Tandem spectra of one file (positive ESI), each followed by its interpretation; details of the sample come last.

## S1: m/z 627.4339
83.086 | 35
97.065 | 24
100.076 | 30
100.112 | 238 C6H14N+
111.044 | 78 C6H7O2+
112.076 | 21
114.091 | 47 C6H12NO+
126.092 | 14
128.071 | 106 C6H10NO2+
140.071 | 51 C7H10NO2+
147.117 | 15
182.154 | 254 C11H20NO+
192.140 | 13
196.171 | 34
209.166 | 121 C12H21N2O+
210.149 | 999 C12H20NO2+
224.130 | 14
227.175 | 53 C12H23N2O2+
228.160 | 142 C12H22NO3+
242.175 | 205 C13H24NO3+
259.202 | 150 C13H27N2O3+
309.254 | 22
336.229 | 62 C18H30N3O3+
337.212 | 183 C18H29N2O4+
355.260 | 31
368.256 | 42
369.239 | 210 C19H33N2O5+
372.287 | 31
436.320 | 13
453.342 | 14
467.360 | 59
468.343 | 85 C25H46N3O5+
485.373 | 47 C30H49N2O3+
595.406 | 152 C31H55N4O7+ loss of CH4O
609.421 | 56 C32H57N4O7+ loss of H2O
627.434 | 519 precursor
Assignment: Likely formula C32H58N4O8 ([M+H]+, ion C32H59N4O8+). Confidence 0.99. Retention 6.7 min.

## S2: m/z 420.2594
83.049 | 113 C5H7O+
87.044 | 108 C4H7O2+
89.060 | 931 C4H9O2+
91.054 | 129 C7H7+
93.070 | 227 C7H9+
95.049 | 97 C6H7O+
95.085 | 93 C7H11+
99.044 | 119 C5H7O2+
107.086 | 90 C8H11+
109.065 | 101 C7H9O+
111.044 | 150 C6H7O2+
115.075 | 97 C6H11O2+
119.086 | 110 C9H11+
121.065 | 999 C8H9O+
133.086 | 699 C6H13O3+
147.081 | 151 C10H11O+
155.071 | 119 C8H11O3+
165.055 | 998 C9H9O3+
165.091 | 566 C10H13O2+
167.071 | 97 C9H11O3+
177.112 | 191 C8H17O4+
209.116 | 207
216.175 | 402 C15H22N+
233.081 | 94
253.108 | 95
272.135 | 90 C9H22NO8+
293.102 | 99
311.113 | 108
325.126 | 100
353.124 | 93
357.167 | 92
371.133 | 96
385.162 | 131
388.178 | 119
403.184 | 144
403.233 | 138 C20H35O8+ loss of NH3
Assignment: The ion is C20H38NO8+. Confidence 0.94. Retention 6.8 min.

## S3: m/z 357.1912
81.034 | 10
81.070 | 7
83.086 | 8
89.060 | 21
93.070 | 7
95.049 | 16
95.085 | 13
107.086 | 10
109.065 | 11
109.101 | 8
113.023 | 37 C5H5O3+
119.086 | 8
123.044 | 27
125.023 | 12
125.060 | 9
133.101 | 12
151.039 | 33 C8H7O3+
151.112 | 35 C10H15O+
179.107 | 67 C11H15O2+
207.102 | 160 C12H15O3+
219.101 | 10
225.112 | 51 C12H17O4+
233.117 | 8
251.128 | 705 C14H19O4+
254.211 | 9
269.138 | 108 C14H21O5+ loss of C4H8O2
279.122 | 12
295.154 | 76 C16H23O5+ loss of C2H6O2
313.164 | 112 C16H25O6+ loss of C2H4O
339.182 | 12
357.191 | 999 precursor
Assignment: Best ion formula, uncertain: C18H29O7+. This ion alone may not settle the call. Confidence 0.89. Retention 6.8 min.

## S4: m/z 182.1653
79.055 | 13
81.070 | 190 C6H9+
84.081 | 7
94.073 | 8
95.060 | 52 C5H7N2+ loss of C5H13N
95.086 | 14
97.101 | 37 C7H13+ loss of C3H7N3
98.071 | 46 C4H8N3+ loss of C6H12
107.086 | 7
108.089 | 17
112.967 | 8
122.060 | 6
122.068 | 8
122.105 | 19
123.117 | 29 C9H15+ loss of CH5N3
126.055 | 16
130.046 | 7
139.052 | 7
140.070 | 7
140.143 | 568 C9H18N+ loss of CH2N2
146.059 | 24
150.091 | 8
164.071 | 20
164.116 | 8
165.091 | 15
165.139 | 58 C10H17N2+ loss of NH3
182.166 | 999 precursor
Assignment: The ion is C10H20N3+. Confidence 1.00. Retention 7.0 min.

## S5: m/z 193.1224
79.054 | 999 C6H7+
81.070 | 76 C6H9+
83.049 | 21
83.086 | 14
85.065 | 12
91.054 | 102 C7H7+
93.070 | 61 C7H9+
95.049 | 35
95.086 | 101 C7H11+ loss of C5H6O2
97.065 | 26
99.080 | 155 C6H11O+ loss of C6H6O
105.070 | 146 C8H9+ loss of C4H8O2
107.086 | 52 C8H11+ loss of C4H6O2
109.065 | 36
109.101 | 75 C8H13+ loss of C4H4O2
111.081 | 16
119.086 | 199 C9H11+ loss of C3H6O2
121.101 | 27
123.080 | 82 C8H11O+ loss of C4H6O
123.117 | 15
127.112 | 12
133.065 | 42 C9H9O+ loss of C3H8O
133.101 | 145 C10H13+ loss of C2H4O2
135.080 | 13
135.117 | 29
137.096 | 42 C9H13O+ loss of C3H4O
147.080 | 13
147.117 | 49 C11H15+ loss of CH2O2
149.133 | 31
151.112 | 20
161.096 | 23
161.109 | 146
175.076 | 14
175.114 | 17
175.148 | 314
193.122 | 751 precursor
Assignment: The ion is C12H17O2+. Confidence 1.00. Retention 7.1 min.

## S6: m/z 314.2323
81.070 | 14
85.029 | 204 C4H5O2+
93.070 | 14
95.086 | 15
97.065 | 12
99.044 | 999 C5H7O2+
107.086 | 17
109.065 | 11
109.101 | 11
119.086 | 12
133.101 | 11
135.117 | 18
177.092 | 14
191.107 | 20
205.087 | 17
219.102 | 22
219.137 | 13
237.112 | 15
247.097 | 12
247.134 | 15
255.159 | 142 C14H23O4+ loss of C3H9N
265.108 | 21
265.143 | 19
272.155 | 12
278.247 | 19
279.127 | 15
279.158 | 18
282.147 | 14
297.134 | 20
297.170 | 20
314.234 | 298 precursor
Assignment: The ion is C17H32NO4+. Class: Fatty Acyls. Confidence 1.00. Retention 7.4 min.

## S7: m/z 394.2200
87.044 | 48 C4H7O2+
91.054 | 48 C7H7+
97.065 | 16
101.060 | 87 C5H9O2+
111.044 | 35
111.080 | 31
115.075 | 16
119.049 | 699 C8H7O+
119.069 | 23
121.065 | 25
125.060 | 18
129.055 | 74 C6H9O3+
131.049 | 83 C9H7O+
135.080 | 16
143.070 | 59 C7H11O3+
147.081 | 17
149.060 | 168 C9H9O2+
149.096 | 16
155.071 | 53 C8H11O3+
161.096 | 999 C11H13O+
173.081 | 23
173.096 | 65 C12H13O+
191.107 | 249 C12H15O2+
201.112 | 100 C10H17O4+
203.091 | 19
205.107 | 18
209.117 | 334 C12H17O3+
231.122 | 33
285.148 | 19
299.126 | 16
299.163 | 19
317.137 | 21
331.153 | 19
359.174 | 97
377.155 | 31
377.202 | 29
Assignment: The ion is C19H33NNaO6+. This ion alone may not settle the call. Confidence 0.91. Retention 7.4 min.

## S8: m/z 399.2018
89.023 | 88 C3H5O3+
89.060 | 30
133.086 | 12
143.107 | 15
144.110 | 11
147.044 | 15
187.075 | 35
189.091 | 25
203.107 | 215 C13H15O2+
205.122 | 738 C13H17O2+
207.102 | 235 C12H15O3+
209.079 | 11
231.102 | 12
249.112 | 999 C14H17O4+
251.127 | 13
293.138 | 49 C16H21O5+
357.191 | 22
381.191 | 94 C20H29O7+ loss of H2O
399.201 | 32 precursor
Assignment: Best ion formula, uncertain: C20H31O8+. This ion alone may not settle the call. Confidence 0.57. Retention 7.5 min.

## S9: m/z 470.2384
87.044 | 405 C4H7O2+
89.060 | 501 C4H9O2+
95.086 | 427 C7H11+
99.044 | 432 C5H7O2+
105.070 | 450 C8H9+
121.065 | 398 C8H9O+
123.081 | 440 C8H11O+
133.101 | 427 C10H13+
135.080 | 445 C9H11O+
215.107 | 404 C14H15O2+
229.141 | 405
241.122 | 452 C16H17O2+
255.139 | 499 C17H19O2+
273.112 | 451
283.133 | 608
297.148 | 501
301.143 | 523
315.122 | 587
315.158 | 611
325.143 | 659 C20H21O4+
329.138 | 457
339.159 | 410 C21H23O4+
343.117 | 457
343.155 | 790 C20H23O5+
357.170 | 740 C21H25O5+
361.167 | 542
375.140 | 489
375.183 | 794
385.164 | 604 C22H25O6+ loss of CH11NO3
403.179 | 859
417.190 | 475 C23H29O7+ loss of 2 H2O + NH3
421.145 | 704
421.186 | 999 C22H29O8+ loss of CH7NO
435.208 | 669
447.347 | 663
453.214 | 405 C23H33O9+ loss of NH3
Assignment: Likely formula C23H32O9 ([M+NH4]+, ion C23H36NO9+). Confidence 0.93. Retention 7.9 min.

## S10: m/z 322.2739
81.070 | 10
84.045 | 41 C4H6NO+
84.081 | 74 C5H10N+
86.060 | 12
91.054 | 10
93.070 | 10
95.086 | 11
98.060 | 99 C5H8NO+
98.096 | 18
100.076 | 27
101.060 | 887 C5H9O2+
105.070 | 13
107.049 | 13
109.101 | 11
116.071 | 150 C5H10NO2+
118.086 | 640 C5H12NO2+
119.086 | 11
129.055 | 17
130.086 | 497 C6H12NO2+
134.096 | 33
135.044 | 26
152.107 | 54 C9H14NO+
166.159 | 87 C11H20N+
184.133 | 582 C10H18NO2+
186.149 | 466 C10H20NO2+
194.118 | 24
198.149 | 215 C11H20NO2+
245.058 | 21
252.196 | 462 C15H26NO2+ loss of C5H10
254.211 | 965 C15H28NO2+ loss of C5H8
262.144 | 18
287.164 | 20
290.139 | 37
305.139 | 13
305.174 | 31
322.274 | 999 precursor
Assignment: The ion is C20H36NO2+. Confidence 0.95. Retention 8.0 min.

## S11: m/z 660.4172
83.086 | 16
87.044 | 20
89.060 | 144 C4H9O2+
97.101 | 46 C7H13+
99.044 | 13
107.086 | 21
125.096 | 75 C8H13O+
133.086 | 102 C6H13O3+
135.081 | 15
153.091 | 15
177.112 | 26
197.117 | 14
203.128 | 11
215.128 | 37
229.144 | 999 C12H21O4+
259.154 | 26
303.180 | 13
447.346 | 11
Assignment: Likely formula C30H58O14 ([M+NH4]+, ion C30H62NO14+). Class: Fatty Acyls. Confidence 0.99. Retention 8.1 min.
Chance of each structure for C30H58O14 [M+NH4]+: COC(=O)CCCCCCCC(=O)OCCOCCOCCOCCOCCOCCOCCOCCOCCOCCO (in silico) (0.07); O=C(O)CCCCCCCCC(=O)OCCOCCOCCOCCOCCOCCOCCOCCOCCOCCO (in silico) (0.06); something else (0.87)

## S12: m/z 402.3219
85.029 | 31
87.044 | 50 C4H7O2+
91.054 | 30
95.086 | 29
99.044 | 999 C5H7O2+
105.070 | 34
117.055 | 28
119.086 | 29
121.065 | 59 C8H9O+
133.101 | 28
149.096 | 28
163.076 | 57 C10H11O2+
177.128 | 59 C12H17O+
187.076 | 32
187.111 | 28
207.102 | 66 C12H15O3+
215.108 | 50
229.122 | 32
233.118 | 37
243.102 | 36
247.134 | 48
257.120 | 33
261.114 | 32
263.164 | 27
275.130 | 54
285.151 | 36
289.146 | 37
293.141 | 55
303.125 | 37
307.154 | 56
321.136 | 51
325.167 | 29
335.152 | 59
353.160 | 109
367.176 | 32
402.324 | 410 precursor
Assignment: The ion is C22H44NO5+. Confidence 0.97. Retention 8.2 min.

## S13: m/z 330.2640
85.029 | 28
95.086 | 11
99.044 | 999 C5H7O2+
99.092 | 142
116.053 | 13
148.022 | 274
150.037 | 23
158.117 | 11
175.032 | 45
175.112 | 12
181.170 | 20
203.106 | 20
221.117 | 17
235.133 | 18
248.122 | 23
249.112 | 12
257.111 | 11
263.128 | 14
263.164 | 13
271.190 | 66 C15H27O4+ loss of C3H9N
281.138 | 27
330.264 | 304 precursor
Assignment: The ion is C18H36NO4+. Confidence 0.98. Retention 8.4 min.

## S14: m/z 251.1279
81.070 | 33
93.070 | 44 C7H9+
95.085 | 44 C7H11+
105.070 | 47 C8H9+
107.086 | 74 C8H11+
109.101 | 33
119.086 | 52 C9H11+
121.065 | 87 C8H9O+
121.101 | 136 C9H13+
123.044 | 149 C7H7O2+
125.060 | 179 C7H9O2+
131.085 | 58 C10H11+
133.101 | 51 C10H13+
135.080 | 47 C9H11O+
145.101 | 65 C11H13+
149.060 | 74 C9H9O2+
149.096 | 48 C10H13O+
159.081 | 45 C11H11O+ loss of C3H8O3
159.117 | 124 C12H15+ loss of C2H4O4
163.076 | 39
163.112 | 46 C11H15O+ loss of C3H4O3
167.070 | 452 C9H11O3+ loss of C5H8O
173.097 | 43 C12H13O+ loss of C2H6O3
173.132 | 67 C13H17+ loss of CH2O4
177.091 | 64 C11H13O2+ loss of C3H6O2
177.128 | 65 C12H17O+ loss of C2H2O3
191.107 | 103 C12H15O2+ loss of C2H4O2
191.143 | 74
201.127 | 32
205.122 | 63 C13H17O2+ loss of CH2O2
219.103 | 61
219.138 | 90
223.133 | 999 C13H19O3+ loss of CO
233.118 | 35
233.154 | 126
251.126 | 174 precursor
Assignment: The ion is C14H19O4+. Confidence 1.00. Retention 8.6 min.

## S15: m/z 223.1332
79.054 | 104 C6H7+
81.070 | 153 C6H9+
91.054 | 121 C7H7+
93.070 | 197 C7H9+
95.049 | 102 C6H7O+
95.086 | 136 C7H11+
97.065 | 102 C6H9O+
105.070 | 155 C8H9+
107.086 | 297 C8H11+
109.065 | 122 C7H9O+
109.101 | 107 C8H13+
119.086 | 195 C9H11+
121.065 | 203 C8H9O+
121.101 | 270 C9H13+
123.044 | 214
125.060 | 185
131.086 | 189 C10H11+ loss of C3H8O3
133.102 | 107 C10H13+ loss of C3H6O3
135.080 | 182
135.117 | 257
145.101 | 325 C11H13+ loss of C2H6O3
147.117 | 182 C11H15+ loss of C2H4O3
149.060 | 136 C9H9O2+ loss of C4H10O
149.096 | 562 C10H13O+ loss of C3H6O2
149.133 | 111 C11H17+ loss of C2H2O3
159.117 | 147 C12H15+ loss of CH2O2 + H2O
163.076 | 208 C10H11O2+ loss of C3H8O
163.112 | 623 C11H15O+ loss of C2H4O2
163.148 | 129
167.071 | 344 C9H11O3+ loss of C4H8
177.128 | 169
187.148 | 96
191.107 | 439 C12H15O2+ loss of CH4O
205.123 | 250 C13H17O2+ loss of H2O
205.160 | 142
223.132 | 999 precursor
Assignment: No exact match. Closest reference: Methyl jasmonate, CCC=CCC1C(=O)CCC1CC(=O)OC ([M+H]+ 225.1485), shifted by -2.0157 (-H2). So [M+H]+ of C13H18O3. The formula is firmer than the structure. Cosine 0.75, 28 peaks. May be an in-source fragment of S14. Retention 8.6 min.

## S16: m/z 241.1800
81.070 | 16
93.070 | 23
95.086 | 23
97.029 | 12
107.086 | 27
109.101 | 13
111.044 | 19
111.081 | 13
121.101 | 23
123.117 | 11
125.096 | 22
133.101 | 15
135.080 | 22
135.117 | 20
145.101 | 11
149.096 | 12
149.132 | 16
153.091 | 110 C9H13O2+ loss of C5H12O
163.112 | 22
167.070 | 10
168.081 | 30
177.164 | 13
181.122 | 16
191.107 | 12
191.180 | 11
196.076 | 82
205.159 | 10
209.154 | 999 C13H21O2+ loss of CH4O
223.169 | 25
227.128 | 13
241.180 | 27 precursor
Assignment: The ion is C14H25O3+. Confidence 1.00. Retention 8.7 min.

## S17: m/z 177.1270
79.054 | 21 C6H7+ loss of C6H10O
81.070 | 14 C6H9+ loss of C6H8O
83.049 | 6
91.055 | 26 C7H7+ loss of C5H10O
93.070 | 31 C7H9+ loss of C5H8O
95.086 | 18 C7H11+ loss of C5H6O
105.070 | 39 C8H9+ loss of C4H8O
107.049 | 5
107.085 | 33 C8H11+ loss of C4H6O
117.070 | 43 C9H9+ loss of C3H8O
119.086 | 22 C9H11+ loss of C3H6O
121.065 | 23 C8H9O+ loss of C4H8
121.101 | 40 C9H13+ loss of C3H4O
131.085 | 43 C10H11+ loss of C2H6O
133.064 | 19 C9H9O+ loss of C3H8
133.101 | 22 C10H13+ loss of C2H4O
135.080 | 23 C9H11O+ loss of C3H6
135.116 | 22 C10H15+ loss of C2H2O
145.065 | 5
147.080 | 6
149.024 | 18
149.060 | 6
149.096 | 36 C10H13O+ loss of C2H4
149.132 | 5
159.081 | 34
159.117 | 41 C12H15+ loss of H2O
161.096 | 322 C11H13O+ loss of CH4
177.127 | 999 precursor
Assignment: The ion is C12H17O+. Confidence 0.97. Retention 8.8 min.

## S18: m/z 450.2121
79.054 | 11
81.070 | 11
83.086 | 65 C6H11+
93.070 | 15
95.049 | 11
95.085 | 11
97.101 | 44 C7H13+
99.044 | 14
103.039 | 65 C4H7O3+
107.049 | 29
107.086 | 26
109.101 | 10
111.080 | 51 C7H11O+
125.096 | 87 C8H13O+
129.092 | 12
135.080 | 306 C9H11O+
139.075 | 17
149.096 | 12
153.091 | 20
157.086 | 36
159.081 | 10
175.097 | 84 C8H15O4+
183.102 | 13
189.112 | 21
203.127 | 54 C10H19O4+
213.112 | 227 C11H17O4+
227.127 | 29
231.123 | 82 C11H19O5+
237.112 | 999 C13H17O4+
259.154 | 61 C13H23O5+
383.211 | 16
401.200 | 14
415.233 | 176
447.347 | 19
Assignment: Likely formula C23H28O8 ([M+NH4]+, ion C23H32NO8+). Class: Benzene and substituted derivatives. Confidence 0.96. Retention 8.9 min.

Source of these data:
Source given for the study: environmental samples
Acquired on: Q Exactive
Preparation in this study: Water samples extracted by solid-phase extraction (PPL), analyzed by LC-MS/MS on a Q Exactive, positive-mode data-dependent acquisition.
Setting: coral reef, Moorea
Material: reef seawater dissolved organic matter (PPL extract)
Extract: solid-phase extraction (PPL)
Dataset: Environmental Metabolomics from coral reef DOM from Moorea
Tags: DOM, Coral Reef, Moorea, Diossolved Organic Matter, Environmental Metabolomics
